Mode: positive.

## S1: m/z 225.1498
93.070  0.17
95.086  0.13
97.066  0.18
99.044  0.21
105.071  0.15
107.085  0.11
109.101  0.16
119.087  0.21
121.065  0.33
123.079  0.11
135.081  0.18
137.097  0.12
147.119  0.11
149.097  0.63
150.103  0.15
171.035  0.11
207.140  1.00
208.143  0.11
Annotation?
Ion C13H21O3+, likely [M+H]+ of C13H20O3; structure open. Retention time: 3.5 min.
Annotated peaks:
207.140 = C13H19O2+
149.097 = C10H13O+
147.119 = C11H15+
137.097 = C9H13O+
135.081 = C9H11O+
123.079 = C8H11O+
121.065 = C8H9O+
119.087 = C9H11+
109.101 = C8H13+
107.085 = C8H11+
105.071 = C8H9+
99.044 = C5H7O2+
97.066 = C6H9O+
95.086 = C7H11+
93.070 = C7H9+

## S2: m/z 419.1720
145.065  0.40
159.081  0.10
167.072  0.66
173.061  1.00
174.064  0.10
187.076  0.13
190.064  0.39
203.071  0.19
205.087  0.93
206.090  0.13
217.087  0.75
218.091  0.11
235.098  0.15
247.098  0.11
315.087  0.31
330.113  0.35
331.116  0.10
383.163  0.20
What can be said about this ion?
C22H26O8, [M+H]+: syringaresinol or an isomer (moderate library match). COc1cc(C2OCC3C(c4cc(OC)c(O)c(OC)c4)OCC23)cc(OC)c1O. Retention time: 3.5 min.
Annotated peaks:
315.087 = C17H15O6+
235.098 = C13H15O4+
217.087 = C13H13O3+
205.087 = C12H13O3+
203.071 = C12H11O3+
187.076 = C12H11O2+
173.061 = C11H9O2+
167.072 = C9H11O3+
159.081 = C11H11O+
145.065 = C10H9O+

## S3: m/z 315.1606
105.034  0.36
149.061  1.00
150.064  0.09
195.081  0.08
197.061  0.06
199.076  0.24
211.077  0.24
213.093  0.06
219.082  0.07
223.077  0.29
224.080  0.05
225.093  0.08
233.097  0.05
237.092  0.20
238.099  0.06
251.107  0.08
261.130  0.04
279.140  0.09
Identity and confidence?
Composition C19H23O4+; not identified further. Retention time: 3.8 min.
Annotated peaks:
279.140 = C19H19O2+
261.130 = C19H17O+
251.107 = C17H15O2+
237.092 = C16H13O2+
233.097 = C17H13O+
225.093 = C15H13O2+
219.082 = C16H11O+
213.093 = C14H13O2+
211.077 = C14H11O2+
199.076 = C13H11O2+
197.061 = C13H9O2+
195.081 = C14H11O+
149.061 = C9H9O2+
105.034 = C7H5O+

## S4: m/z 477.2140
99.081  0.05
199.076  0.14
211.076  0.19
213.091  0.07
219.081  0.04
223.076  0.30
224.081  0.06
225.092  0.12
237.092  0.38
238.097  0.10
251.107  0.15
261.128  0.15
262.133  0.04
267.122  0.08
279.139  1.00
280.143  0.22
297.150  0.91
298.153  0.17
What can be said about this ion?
Ion C25H33O9+, likely [M+H]+ of C25H32O9; structure open. Retention time: 3.8 min.
Annotated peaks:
297.150 = C19H21O3+
279.139 = C19H19O2+
267.122 = C14H19O5+
261.128 = C19H17O+
251.107 = C17H15O2+
237.092 = C16H13O2+
225.092 = C15H13O2+
223.076 = C15H11O2+
219.081 = C16H11O+
213.091 = C14H13O2+
211.076 = C14H11O2+
199.076 = C13H11O2+
99.081 = C6H11O+

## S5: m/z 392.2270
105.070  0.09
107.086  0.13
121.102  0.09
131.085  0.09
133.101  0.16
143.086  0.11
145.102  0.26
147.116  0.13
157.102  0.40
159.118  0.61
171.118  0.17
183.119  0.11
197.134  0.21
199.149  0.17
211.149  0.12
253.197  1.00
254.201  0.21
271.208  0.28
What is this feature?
Tentative composition C22H34NO3S+. Retention time: 4.0 min.
Annotated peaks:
211.149 = C16H19+
199.149 = C15H19+
197.134 = C15H17+
183.119 = C14H15+
171.118 = C13H15+
159.118 = C12H15+
157.102 = C12H13+
147.116 = C11H15+
145.102 = C11H13+
143.086 = C11H11+
133.101 = C10H13+
131.085 = C10H11+
121.102 = C9H13+
107.086 = C8H11+
105.070 = C8H9+

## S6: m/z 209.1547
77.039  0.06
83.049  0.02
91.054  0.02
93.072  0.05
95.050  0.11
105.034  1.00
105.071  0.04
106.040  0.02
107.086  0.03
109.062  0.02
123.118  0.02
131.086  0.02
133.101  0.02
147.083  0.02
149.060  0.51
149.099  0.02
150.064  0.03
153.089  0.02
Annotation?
Composition C13H21O2+; not identified further. Retention time: 4.1 min.
Annotated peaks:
105.034 = C7H5O+
95.050 = C6H7O+
77.039 = C6H5+

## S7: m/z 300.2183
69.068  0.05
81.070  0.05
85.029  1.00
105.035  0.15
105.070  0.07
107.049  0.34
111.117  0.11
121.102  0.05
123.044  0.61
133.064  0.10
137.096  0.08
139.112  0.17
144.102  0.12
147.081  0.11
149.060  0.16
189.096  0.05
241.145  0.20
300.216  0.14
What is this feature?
Level 3: CAR 9:1 | C16H29NO4 | [M+H]+. Retention time: 4.1 min.
Annotated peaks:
300.216 = C16H30NO4+ (precursor)
241.145 = C13H21O4+
149.060 = C9H9O2+
147.081 = C10H11O+
144.102 = C7H14NO2+
139.112 = C9H15O+
137.096 = C9H13O+
133.064 = C9H9O+
123.044 = C7H7O2+
121.102 = C9H13+
111.117 = C8H15+
107.049 = C7H7O+
105.070 = C8H9+
105.035 = C7H5O+
85.029 = C4H5O2+
81.070 = C6H9+

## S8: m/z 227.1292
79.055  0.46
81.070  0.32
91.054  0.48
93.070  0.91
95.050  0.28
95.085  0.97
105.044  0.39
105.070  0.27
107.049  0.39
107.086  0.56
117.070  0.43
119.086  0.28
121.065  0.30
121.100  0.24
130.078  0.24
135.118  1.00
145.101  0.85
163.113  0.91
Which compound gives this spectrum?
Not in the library, but it fragments like Dihydroactinidiolide (CC1(C)CCCC2(C)OC(=O)C=C12) offset by +46.0055 = +CH2O2. Formula C12H18O4, [M+H]+. The link is tentative. Retention time: 4.2 min.
Annotated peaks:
163.113 = C11H15O+
145.101 = C11H13+
135.118 = C10H15+
121.100 = C9H13+
121.065 = C8H9O+
119.086 = C9H11+
117.070 = C9H9+
107.086 = C8H11+
107.049 = C7H7O+
105.070 = C8H9+
95.085 = C7H11+
95.050 = C6H7O+
93.070 = C7H9+
91.054 = C7H7+
81.070 = C6H9+
79.055 = C6H7+

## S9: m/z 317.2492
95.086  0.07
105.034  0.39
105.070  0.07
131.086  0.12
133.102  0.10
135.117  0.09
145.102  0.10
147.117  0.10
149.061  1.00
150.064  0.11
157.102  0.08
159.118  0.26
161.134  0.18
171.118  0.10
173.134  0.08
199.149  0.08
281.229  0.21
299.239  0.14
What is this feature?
Composition C21H33O2+; not identified further. Retention time: 4.2 min.
Annotated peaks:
299.239 = C21H31O+
281.229 = C21H29+
199.149 = C15H19+
173.134 = C13H17+
171.118 = C13H15+
161.134 = C12H17+
159.118 = C12H15+
157.102 = C12H13+
149.061 = C9H9O2+
147.117 = C11H15+
145.102 = C11H13+
135.117 = C10H15+
133.102 = C10H13+
131.086 = C10H11+
105.070 = C8H9+
105.034 = C7H5O+
95.086 = C7H11+

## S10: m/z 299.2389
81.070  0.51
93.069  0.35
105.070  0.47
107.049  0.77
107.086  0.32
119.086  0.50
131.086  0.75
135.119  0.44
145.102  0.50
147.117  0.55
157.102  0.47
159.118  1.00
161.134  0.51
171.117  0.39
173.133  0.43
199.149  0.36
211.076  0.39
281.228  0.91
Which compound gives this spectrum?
Tentative composition C21H31O+. Retention time: 4.2 min.
Annotated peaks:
281.228 = C21H29+
199.149 = C15H19+
173.133 = C13H17+
171.117 = C13H15+
161.134 = C12H17+
159.118 = C12H15+
157.102 = C12H13+
147.117 = C11H15+
145.102 = C11H13+
135.119 = C10H15+
131.086 = C10H11+
119.086 = C9H11+
107.086 = C8H11+
107.049 = C7H7O+
105.070 = C8H9+
93.069 = C7H9+
81.070 = C6H9+

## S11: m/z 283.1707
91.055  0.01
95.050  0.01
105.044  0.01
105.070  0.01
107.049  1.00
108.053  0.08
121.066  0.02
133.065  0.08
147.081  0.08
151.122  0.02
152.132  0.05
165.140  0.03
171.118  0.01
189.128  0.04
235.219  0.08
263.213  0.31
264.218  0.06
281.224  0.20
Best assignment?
Composition C19H23O2+; not identified further. May be an in-source fragment. Retention time: 4.2 min.
Annotated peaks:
147.081 = C10H11O+
133.065 = C9H9O+
107.049 = C7H7O+

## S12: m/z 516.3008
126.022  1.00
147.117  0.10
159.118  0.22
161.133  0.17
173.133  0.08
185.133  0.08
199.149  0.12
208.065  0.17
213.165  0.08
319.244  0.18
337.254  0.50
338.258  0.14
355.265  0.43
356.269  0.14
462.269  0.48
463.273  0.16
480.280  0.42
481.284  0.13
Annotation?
C26H45NO7S, seen as [M+H]+. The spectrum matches taurohyocholic acid, CC(CCC(=O)NCCS(=O)(=O)O)C1CCC2C3C(O)C(O)C4CC(O)CCC4(C)C3CCC12C (MSI level 2). Retention time: 4.2 min.
Annotated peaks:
480.280 = C26H42NO5S+
462.269 = C26H40NO4S+
213.165 = C16H21+
208.065 = C7H14NO4S+ (piece *C(C)CCC(=O)NCCS(=O)(=O)O)
199.149 = C15H19+
185.133 = C14H17+
173.133 = C13H17+
161.133 = C12H17+
159.118 = C12H15+
147.117 = C11H15+
126.022 = C2H8NO3S+

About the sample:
Organism: Homo sapiens
Mass spectrometer: maXis
Preparation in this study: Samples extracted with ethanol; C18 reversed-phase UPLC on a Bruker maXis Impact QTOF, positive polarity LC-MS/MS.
Run details: method: C18 RP-UPLC maXis Impact positive mode; material: feces; clinical group: healthy late preterm infant
